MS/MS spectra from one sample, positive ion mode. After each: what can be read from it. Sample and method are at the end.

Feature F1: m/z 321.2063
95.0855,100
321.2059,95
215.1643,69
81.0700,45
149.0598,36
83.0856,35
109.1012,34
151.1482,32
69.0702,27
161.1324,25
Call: Likely formula C19H28O4 ([M+H]+, ion C19H29O4+). Estimated probability 0.82. Retention time: 455 s.
Peak formulas, by exact mass: 69.0702 C5H9+ | 81.0700 C6H9+ | 83.0856 C6H11+ | 95.0855 C7H11+ | 109.1012 C8H13+ | 149.0598 C9H9O2+ | 151.1482 C11H19+ | 161.1324 C12H17+ | 215.1643 C12H23O3+ | 321.2059 C19H29O4+ precursor

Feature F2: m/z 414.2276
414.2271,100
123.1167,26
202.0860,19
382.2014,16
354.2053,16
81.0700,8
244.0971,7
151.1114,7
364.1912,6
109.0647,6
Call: The ion is C24H32NO5+. Estimated probability 0.99. Retention time: 439 s.
Peak formulas, by exact mass: 81.0700 C6H9+ | 109.0647 C7H9O+ | 123.1167 C9H15+ | 151.1114 C10H15O+ | 202.0860 C12H12NO2+ | 244.0971 C14H14NO3+ | 354.2053 C22H28NO3+ | 364.1912 C23H26NO3+ | 382.2014 C23H28NO4+ | 414.2271 C24H32NO5+ precursor
Candidates, with the chance of each: CCCCC(C)=CC=C(C)C(=O)c1c(O)cc(C(C)CCC=CNC(=O)OC)oc1=O as [M+H-H2O]+ 0.08 | COC(=O)CN1Cc2c(C(=O)OC)ccc(C3(C)C=CCC(C)(C)C3)c2C(C)C1=O as [M+H]+ (in silico) 0.04 | none of these 0.88

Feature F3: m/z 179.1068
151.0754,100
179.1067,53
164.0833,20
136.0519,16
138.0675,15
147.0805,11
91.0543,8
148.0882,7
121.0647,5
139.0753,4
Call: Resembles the [M+H-H2O]+ spectrum of 1-(3,4-dimethoxyphenyl)-2-methylpropan-2-ol (COc1ccc(CC(C)(C)O)cc1OC, m/z 193.1223); the precursor differs by -CH2. That gives C11H15O2+. The scaffold is a hypothesis. Retention time: 456 s.
Peak formulas, by exact mass: 91.0543 C7H7+ | 121.0647 C8H9O+ | 136.0519 C8H8O2+• | 138.0675 C8H10O2+• | 139.0753 C8H11O2+ | 147.0805 C10H11O+ | 151.0754 C9H11O2+ | 164.0833 C10H12O2+• | 179.1067 C11H15O2+ precursor

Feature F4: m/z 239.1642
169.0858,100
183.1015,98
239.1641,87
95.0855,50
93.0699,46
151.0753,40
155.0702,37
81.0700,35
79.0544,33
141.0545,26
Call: The ion is C14H23O3+. Estimated probability 1.00. Retention time: 450 s.
Peak formulas, by exact mass: 79.0544 C6H7+ | 81.0700 C6H9+ | 93.0699 C7H9+ | 95.0855 C7H11+ | 141.0545 C7H9O3+ | 151.0753 C9H11O2+ | 155.0702 C8H11O3+ | 169.0858 C9H13O3+ | 183.1015 C10H15O3+ | 239.1641 C14H23O3+ precursor

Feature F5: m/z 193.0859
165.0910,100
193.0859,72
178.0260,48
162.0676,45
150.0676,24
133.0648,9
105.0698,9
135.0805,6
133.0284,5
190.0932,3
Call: The ion is C11H13O3+. Estimated probability 1.00. Retention time: 428 s.
Peak formulas, by exact mass: 105.0698 C8H9+ | 133.0284 C8H5O2+ | 133.0648 C9H9O+ | 135.0805 C9H11O+ | 150.0676 C9H10O2+• | 162.0676 C10H10O2+• | 165.0910 C10H13O2+ | 193.0859 C11H13O3+ precursor

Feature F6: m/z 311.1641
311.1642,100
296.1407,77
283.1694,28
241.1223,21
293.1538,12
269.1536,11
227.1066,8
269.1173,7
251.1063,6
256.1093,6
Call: The ion is C20H23O3+. Estimated probability 1.00. Retention time: 449 s.
Peak formulas, by exact mass: 227.1066 C15H15O2+ | 241.1223 C16H17O2+ | 251.1063 C17H15O2+ | 269.1173 C17H17O3+ | 269.1536 C18H21O2+ | 283.1694 C19H23O2+ | 293.1538 C20H21O2+ | 296.1407 C19H20O3+• | 311.1642 C20H23O3+ precursor

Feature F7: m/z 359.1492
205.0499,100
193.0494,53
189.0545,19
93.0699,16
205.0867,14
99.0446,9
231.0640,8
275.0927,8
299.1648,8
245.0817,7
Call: The ion is C20H23O6+. Estimated probability 0.98. Retention time: 441 s.
Peak formulas, by exact mass: 93.0699 C7H9+ | 99.0446 C5H7O2+ | 189.0545 C11H9O3+ | 193.0494 C10H9O4+ | 205.0499 C11H9O4+ | 205.0867 C12H13O3+ | 245.0817 C14H13O4+

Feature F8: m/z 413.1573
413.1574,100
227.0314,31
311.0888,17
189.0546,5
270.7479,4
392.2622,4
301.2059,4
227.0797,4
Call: Likely formula C21H26O7 ([M+Na]+, ion C21H26NaO7+). Likely class: Coumarins and derivatives. Estimated probability 0.97. Retention time: 438 s.
Peak formulas, by exact mass: 189.0546 C11H9O3+ | 227.0314 C11H8NaO4+ | 311.0888 C16H16NaO5+ | 413.1574 C21H26NaO7+ precursor
Candidates for C21H26O7 [M+Na]+, with the chance of each: C=C(COC(=O)CC(C)C)C(O)C(OC)c1c(OC)ccc2ccc(=O)oc12 0.14 | none of these 0.86

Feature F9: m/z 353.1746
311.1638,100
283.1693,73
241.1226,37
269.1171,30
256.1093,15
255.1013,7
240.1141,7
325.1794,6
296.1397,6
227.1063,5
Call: Tentative composition C22H25O4+. Estimated probability 0.67. Retention time: 452 s.
Peak formulas, by exact mass: 227.1063 C15H15O2+ | 241.1226 C16H17O2+ | 255.1013 C16H15O3+ | 256.1093 C16H16O3+• | 269.1171 C17H17O3+ | 283.1693 C19H23O2+ | 311.1638 C20H23O3+ | 325.1794 C21H25O3+

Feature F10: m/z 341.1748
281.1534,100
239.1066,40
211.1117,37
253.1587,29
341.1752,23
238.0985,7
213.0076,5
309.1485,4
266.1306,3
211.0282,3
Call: The ion is C21H25O4+. Estimated probability 0.99. Retention time: 425 s.
Peak formulas, by exact mass: 211.1117 C15H15O+ | 239.1066 C16H15O2+ | 253.1587 C18H21O+ | 281.1534 C19H21O2+ | 341.1752 C21H25O4+ precursor

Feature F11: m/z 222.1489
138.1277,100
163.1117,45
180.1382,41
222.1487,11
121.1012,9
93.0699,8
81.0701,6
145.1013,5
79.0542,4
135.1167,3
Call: The ion is C13H20NO2+. Estimated probability 0.99. Retention time: 431 s.
Peak formulas, by exact mass: 79.0542 C6H7+ | 81.0701 C6H9+ | 93.0699 C7H9+ | 121.1012 C9H13+ | 138.1277 C9H16N+ | 145.1013 C11H13+ | 163.1117 C11H15O+ | 180.1382 C11H18NO+ | 222.1487 C13H20NO2+ precursor

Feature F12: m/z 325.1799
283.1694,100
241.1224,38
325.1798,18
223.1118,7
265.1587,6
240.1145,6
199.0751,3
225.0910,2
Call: The ion is C21H25O3+. Estimated probability 0.96. Retention time: 444 s.
Peak formulas, by exact mass: 223.1118 C16H15O+ | 241.1224 C16H17O2+ | 265.1587 C19H21O+ | 283.1694 C19H23O2+ | 325.1798 C21H25O3+ precursor

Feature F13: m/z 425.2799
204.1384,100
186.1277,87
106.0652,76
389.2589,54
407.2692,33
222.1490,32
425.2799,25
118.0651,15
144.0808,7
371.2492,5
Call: Likely formula C26H36N2O3 ([M+H]+, ion C26H37N2O3+). Estimated probability 0.92. Retention time: 427 s.
Peak formulas, by exact mass: 106.0652 C7H8N+ | 118.0651 C8H8N+ | 144.0808 C10H10N+ | 186.1277 C13H16N+ | 204.1384 C13H18NO+ | 222.1490 C13H20NO2+ | 371.2492 C26H31N2+ | 389.2589 C26H33N2O+ | 407.2692 C26H35N2O2+ | 425.2799 C26H37N2O3+ precursor

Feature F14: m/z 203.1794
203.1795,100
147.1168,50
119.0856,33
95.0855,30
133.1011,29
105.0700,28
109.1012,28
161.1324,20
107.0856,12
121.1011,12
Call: The ion is C15H23+. Estimated probability 1.00. Retention time: 447 s.
Peak formulas, by exact mass: 95.0855 C7H11+ | 105.0700 C8H9+ | 107.0856 C8H11+ | 109.1012 C8H13+ | 119.0856 C9H11+ | 121.1011 C9H13+ | 133.1011 C10H13+ | 147.1168 C11H15+ | 161.1324 C12H17+ | 203.1795 C15H23+ precursor

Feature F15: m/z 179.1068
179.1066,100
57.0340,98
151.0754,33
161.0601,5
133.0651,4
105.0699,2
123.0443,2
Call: The ion is C11H15O2+. Estimated probability 1.00. Retention time: 435 s.
Peak formulas, by exact mass: 57.0340 C3H5O+ | 133.0651 C9H9O+ | 151.0754 C9H11O2+ | 179.1066 C11H15O2+ precursor

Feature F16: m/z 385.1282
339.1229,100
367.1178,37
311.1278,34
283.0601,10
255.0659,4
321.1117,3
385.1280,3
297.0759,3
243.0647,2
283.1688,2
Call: Likely formula C21H20O7 ([M+H]+, ion C21H21O7+). Estimated probability 0.85. Retention time: 441 s.
Peak formulas, by exact mass: 255.0659 C15H11O4+ | 283.0601 C16H11O5+ | 311.1278 C19H19O4+ | 339.1229 C20H19O5+ | 367.1178 C21H19O6+ | 385.1280 C21H21O7+ precursor

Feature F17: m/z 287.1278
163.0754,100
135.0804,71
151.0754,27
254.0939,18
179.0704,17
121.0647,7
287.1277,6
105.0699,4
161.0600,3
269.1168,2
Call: Likely formula C17H18O4 ([M+H]+, ion C17H19O4+). Likely class: Stilbenes. Estimated probability 0.97. Retention time: 443 s.
Peak formulas, by exact mass: 105.0699 C8H9+ | 121.0647 C8H9O+ | 135.0804 C9H11O+ | 151.0754 C9H11O2+ | 163.0754 C10H11O2+ | 179.0704 C10H11O3+ | 254.0939 C16H14O3+• | 287.1277 C17H19O4+ precursor
Candidates for C17H18O4 [M+H]+, with the chance of each: COc1ccc(C(C)C(=O)c2ccc(OC)cc2O)cc1 0.49 | none of these 0.51

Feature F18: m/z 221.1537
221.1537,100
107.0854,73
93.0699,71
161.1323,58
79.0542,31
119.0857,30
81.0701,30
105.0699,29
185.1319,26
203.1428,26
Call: The ion is C14H21O2+. Estimated probability 1.00. Retention time: 446 s.
Peak formulas, by exact mass: 79.0542 C6H7+ | 81.0701 C6H9+ | 93.0699 C7H9+ | 105.0699 C8H9+ | 107.0854 C8H11+ | 119.0857 C9H11+ | 161.1323 C12H17+ | 185.1319 C14H17+ | 203.1428 C14H19O+ | 221.1537 C14H21O2+ precursor

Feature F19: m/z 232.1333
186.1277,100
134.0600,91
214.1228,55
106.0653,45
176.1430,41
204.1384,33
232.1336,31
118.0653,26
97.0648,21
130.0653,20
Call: The ion is C14H18NO2+. Estimated probability 0.99. Retention time: 432 s.
Peak formulas, by exact mass: 97.0648 C6H9O+ | 106.0653 C7H8N+ | 118.0653 C8H8N+ | 130.0653 C9H8N+ | 134.0600 C8H8NO+ | 176.1430 C12H18N+ | 186.1277 C13H16N+ | 204.1384 C13H18NO+ | 214.1228 C14H16NO+ | 232.1336 C14H18NO2+ precursor

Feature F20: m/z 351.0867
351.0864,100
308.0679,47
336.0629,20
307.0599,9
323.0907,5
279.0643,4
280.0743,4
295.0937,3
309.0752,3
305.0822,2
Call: The ion is C20H15O6+. Estimated probability 0.96. Retention time: 460 s.
Peak formulas, by exact mass: 279.0643 C17H11O4+ | 307.0599 C18H11O5+ | 308.0679 C18H12O5+• | 309.0752 C18H13O5+ | 323.0907 C19H15O5+ | 336.0629 C19H12O6+• | 351.0864 C20H15O6+ precursor

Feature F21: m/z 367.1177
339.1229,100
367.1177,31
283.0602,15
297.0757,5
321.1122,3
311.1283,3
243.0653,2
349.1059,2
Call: The ion is C21H19O6+. Estimated probability 0.99. Retention time: 446 s.
Peak formulas, by exact mass: 283.0602 C16H11O5+ | 297.0757 C17H13O5+ | 339.1229 C20H19O5+ | 367.1177 C21H19O6+ precursor

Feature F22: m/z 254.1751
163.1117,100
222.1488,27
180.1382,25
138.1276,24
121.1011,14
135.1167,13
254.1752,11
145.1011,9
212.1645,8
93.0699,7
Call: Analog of 3-acetamidoundeca-5,7-dienoic acid (CCCC=CC=CCC(CC(=O)O)NC(C)=O); mass difference +14.0157, +CH2. Likely C14H23NO3, observed as [M+H]+. Likely change: one more CH2 (methylated form or homolog). The link is tentative. Retention time: 431 s.
Peak formulas, by exact mass: 93.0699 C7H9+ | 121.1011 C9H13+ | 135.1167 C10H15+ | 138.1276 C9H16N+ | 145.1011 C11H13+ | 163.1117 C11H15O+ | 180.1382 C11H18NO+ | 212.1645 C12H22NO2+ | 222.1488 C13H20NO2+ | 254.1752 C14H24NO3+ precursor

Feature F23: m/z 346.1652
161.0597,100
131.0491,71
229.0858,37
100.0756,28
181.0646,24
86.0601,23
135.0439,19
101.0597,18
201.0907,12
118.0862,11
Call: The ion is C19H24NO5+. Estimated probability 0.97. Retention time: 464 s.
Peak formulas, by exact mass: 86.0601 C4H8NO+ | 100.0756 C5H10NO+ | 101.0597 C5H9O2+ | 118.0862 C5H12NO2+ | 131.0491 C9H7O+ | 135.0439 C8H7O2+ | 161.0597 C10H9O2+ | 181.0646 C13H9O+ | 201.0907 C13H13O2+ | 229.0858 C14H13O3+

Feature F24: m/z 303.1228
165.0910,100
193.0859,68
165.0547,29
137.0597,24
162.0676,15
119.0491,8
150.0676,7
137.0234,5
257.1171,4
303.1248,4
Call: Likely formula C17H18O5 ([M+H]+, ion C17H19O5+). Likely class: Stilbenes. Estimated probability 1.00. Retention time: 427 s.
Peak formulas, by exact mass: 119.0491 C8H7O+ | 137.0234 C7H5O3+ | 137.0597 C8H9O2+ | 162.0676 C10H10O2+• | 165.0547 C9H9O3+ | 165.0910 C10H13O2+ | 193.0859 C11H13O3+ | 303.1248 C17H19O5+ precursor
Candidates for C17H18O5 [M+H]+, with the chance of each: 1-(2,4-dihydroxyphenyl)-2-(3,5-dimethoxyphenyl)propan-1-one, COc1cc(OC)cc(C(C)C(=O)c2ccc(O)cc2O)c1 0.16 | COc1ccc(C(C)C(=O)c2ccc(O)cc2O)cc1OC (in silico) 0.05 | none of these 0.79

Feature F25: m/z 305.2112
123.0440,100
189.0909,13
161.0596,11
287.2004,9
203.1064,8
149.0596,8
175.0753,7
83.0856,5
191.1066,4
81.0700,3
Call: The ion is C19H29O3+. Likely class: Phenols. Estimated probability 0.95. Retention time: 430 s.
Peak formulas, by exact mass: 83.0856 C6H11+ | 123.0440 C7H7O2+ | 149.0596 C9H9O2+ | 161.0596 C10H9O2+ | 175.0753 C11H11O2+ | 189.0909 C12H13O2+ | 191.1066 C12H15O2+ | 203.1064 C13H15O2+ | 287.2004 C19H27O2+

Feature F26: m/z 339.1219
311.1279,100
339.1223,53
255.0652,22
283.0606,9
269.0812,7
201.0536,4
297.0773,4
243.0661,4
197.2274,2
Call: The ion is C20H19O5+. May be an in-source fragment. Estimated probability 0.97. Retention time: 445 s.
Peak formulas, by exact mass: 255.0652 C15H11O4+ | 269.0812 C16H13O4+ | 283.0606 C16H11O5+ | 311.1279 C19H19O4+ | 339.1223 C20H19O5+ precursor

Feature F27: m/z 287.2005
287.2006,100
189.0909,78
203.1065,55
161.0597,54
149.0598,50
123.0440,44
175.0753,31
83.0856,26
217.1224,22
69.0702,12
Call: The ion is C19H27O2+. Estimated probability 0.99. Retention time: 430 s.
Peak formulas, by exact mass: 69.0702 C5H9+ | 83.0856 C6H11+ | 123.0440 C7H7O2+ | 149.0598 C9H9O2+ | 161.0597 C10H9O2+ | 175.0753 C11H11O2+ | 189.0909 C12H13O2+ | 203.1065 C13H15O2+ | 217.1224 C14H17O2+ | 287.2006 C19H27O2+ precursor

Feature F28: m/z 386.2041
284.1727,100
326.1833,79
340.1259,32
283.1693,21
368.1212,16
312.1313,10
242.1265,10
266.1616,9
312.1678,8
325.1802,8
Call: Unknown. Retention time: 450 s.

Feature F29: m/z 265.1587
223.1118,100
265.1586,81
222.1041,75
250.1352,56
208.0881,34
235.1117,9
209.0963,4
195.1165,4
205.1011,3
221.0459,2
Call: The ion is C19H21O+. Estimated probability 1.00. Retention time: 445 s.
Peak formulas, by exact mass: 208.0881 C15H12O+• | 222.1041 C16H14O+• | 223.1118 C16H15O+ | 235.1117 C17H15O+ | 250.1352 C18H18O+• | 265.1586 C19H21O+ precursor

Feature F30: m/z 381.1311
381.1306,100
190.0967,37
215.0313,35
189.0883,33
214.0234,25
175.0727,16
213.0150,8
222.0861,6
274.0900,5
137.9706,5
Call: Likely formula C20H22O6 ([M+Na]+, ion C20H22NaO6+). Likely class: Coumarins and derivatives. Estimated probability 0.96. Retention time: 437 s.
Peak formulas, by exact mass: 175.0727 C9H12NaO2+ | 189.0883 C10H14NaO2+ | 213.0150 C10H6NaO4+ | 214.0234 C10H7NaO4+• | 215.0313 C10H8NaO4+ | 381.1306 C20H22NaO6+ precursor
Candidates for C20H22O6 [M+Na]+, with the chance of each: COc1c(OCC=C(C)CC2CC(C)C(=O)O2)ccc2ccc(=O)oc12 0.24 | COc1c(OCC=C(C)CC(=O)C2OC2(C)C)ccc2ccc(=O)oc12 (in silico) 0.04 | C=C(C)C(O)C(=O)CC(C)=CCOc1ccc2ccc(=O)oc2c1OC (in silico) 0.04 | COc1c(OCC=C(C)CCC=C(C)C(=O)O)ccc2ccc(=O)oc12 (in silico) 0.03 | none of these 0.65

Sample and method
Instrument: Q Exactive
Preparation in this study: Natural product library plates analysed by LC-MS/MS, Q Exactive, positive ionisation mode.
Material: natural product library plate
Method: Q Exactive, positive mode
Project: NIH NPAC ACONN Natural Products - Q-Exactive - Positive
